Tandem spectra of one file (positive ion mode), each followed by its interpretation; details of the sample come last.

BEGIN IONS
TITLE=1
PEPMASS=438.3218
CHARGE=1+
81.070 8 C6H9+
87.044 12 C4H7O2+
89.060 15
91.054 39 C7H7+
93.070 94 C7H9+
95.049 4 C6H7O+
95.086 8 C7H11+
105.070 10 C8H9+
107.086 14 C8H11+
109.101 6 C8H13+
119.085 4 C9H11+
121.101 4
131.085 5 C10H11+
133.101 100 C10H13+
135.117 5 C10H15+
141.070 6 C11H9+
143.086 5 C11H11+
145.101 4
145.122 4
151.112 92 C10H15O+
163.133 4 C8H19O3+
181.101 8 C14H13+
183.117 23 C14H15+
210.185 5 C13H24NO+
216.196 7 C12H26NO2+
223.150 12
223.171 3
420.364 5
END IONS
Ion formula probably C25H44NO5+. (p = 0.84). RT 10.7 min.

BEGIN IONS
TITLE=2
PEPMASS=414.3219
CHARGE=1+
81.070 9 C6H9+
85.101 24 C6H13+
89.060 52
91.054 20 C7H7+
93.070 25 C7H9+
95.086 20 C7H11+
109.101 28 C8H13+
113.096 10 C7H13O+
119.086 8 C9H11+
121.065 74 C8H9O+
127.112 12 C8H15O+
133.086 26
133.101 14 C10H13+
137.096 22 C9H13O+
147.080 7 C10H11O+
151.112 10 C10H15O+
165.091 48 C10H13O2+
169.122 10 C10H17O2+
175.148 10 C13H19+
177.112 7
187.133 17 C10H19O3+
201.148 16 C11H21O3+
205.159 8 C14H21O+
209.117 12 C12H17O3+
228.196 14 C13H26NO2+
271.154 100 C14H23O5+
397.295 7 C23H41O5+
414.317 15 C23H44NO5+ (precursor)
END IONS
The ion is C23H44NO5+. (p = 1.00). RT 10.7 min.

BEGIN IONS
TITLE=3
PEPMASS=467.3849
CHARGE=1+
81.070 4 C6H9+
83.049 2
95.085 4
109.101 3
121.101 2
163.148 3
180.175 2
196.170 3
209.201 3
210.185 100 C13H24NO+
226.180 23 C13H24NO2+
227.212 15 C13H27N2O+
258.207 10 C14H28NO3+
259.191 3
315.217 4
END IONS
The ion is C27H51N2O4+. (p = 0.98). RT 10.6 min.

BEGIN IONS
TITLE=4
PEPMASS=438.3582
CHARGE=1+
81.070 18 C6H9+
83.086 7 C6H11+
89.060 7
93.070 9 C7H9+
95.086 25 C7H11+
97.101 7 C7H13+
105.070 9 C8H9+
107.085 15 C8H11+
109.101 17 C8H13+
119.085 10 C9H11+
121.101 10
133.101 12 C10H13+
135.117 10 C10H15+
149.132 6 C11H17+
159.117 5 C12H15+
175.148 21 C13H19+
193.159 15 C13H21O+
210.185 8 C13H24NO+
211.169 9 C13H23O2+
227.201 100 C14H27O2+
228.196 29 C13H26NO2+
375.326 7 C25H43O2+
384.326 7 C26H42NO+
385.310 24 C26H41O2+
402.337 10 C26H44NO2+
403.321 19 C26H43O3+
420.357 6
421.330 6 C26H45O4+
END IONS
Ion formula probably C26H48NO4+. (p = 0.53). RT 10.6 min.

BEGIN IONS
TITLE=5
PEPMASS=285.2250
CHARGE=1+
77.006 5 C2H5OS+
81.070 9 C6H9+
83.086 10 C6H11+
85.101 2 C6H13+
87.026 1 C4H7S+
91.021 3 C3H7OS+
95.086 12 C7H11+
97.101 8 C7H13+
101.042 1 C5H9S+
105.037 2 C4H9OS+
107.086 1 C8H11+
109.101 11 C8H13+
111.117 5 C8H15+
119.052 2 C5H11OS+
121.101 1
123.117 8 C9H15+
125.132 2 C9H17+
133.068 3 C6H13OS+
135.117 1 C10H15+
137.132 4 C10H17+
139.148 1 C10H19+
147.084 3 C7H15OS+
151.148 2 C11H19+
161.099 2 C8H17OS+
165.163 2 C12H21+
179.179 1 C13H23+
235.242 2 C17H31+
285.225 100 C17H33OS+ (precursor)
END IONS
Likely formula C17H32OS ([M+H]+, ion C17H33OS+). (p = 0.91). RT 10.8 min.

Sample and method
Source given for the study: environmental samples
Mass spectrometer: Q Exactive
Preparation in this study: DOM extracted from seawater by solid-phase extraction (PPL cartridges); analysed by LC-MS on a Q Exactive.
Extract: solid-phase extraction (PPL)
Setting: coral reef
Method: Q Exactive LC-MS
Material: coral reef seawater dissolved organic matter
Title: DOM - Curacao Coral Reef
Tags: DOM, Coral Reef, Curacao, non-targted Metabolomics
